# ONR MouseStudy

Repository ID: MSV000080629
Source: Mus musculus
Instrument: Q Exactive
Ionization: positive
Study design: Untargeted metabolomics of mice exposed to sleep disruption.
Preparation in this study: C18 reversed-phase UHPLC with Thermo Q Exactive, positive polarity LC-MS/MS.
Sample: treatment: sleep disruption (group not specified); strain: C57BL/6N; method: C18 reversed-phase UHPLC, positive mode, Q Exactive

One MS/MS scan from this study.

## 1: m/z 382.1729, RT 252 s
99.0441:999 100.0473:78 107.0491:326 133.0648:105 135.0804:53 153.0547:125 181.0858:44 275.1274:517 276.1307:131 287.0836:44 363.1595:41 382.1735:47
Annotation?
No annotation.
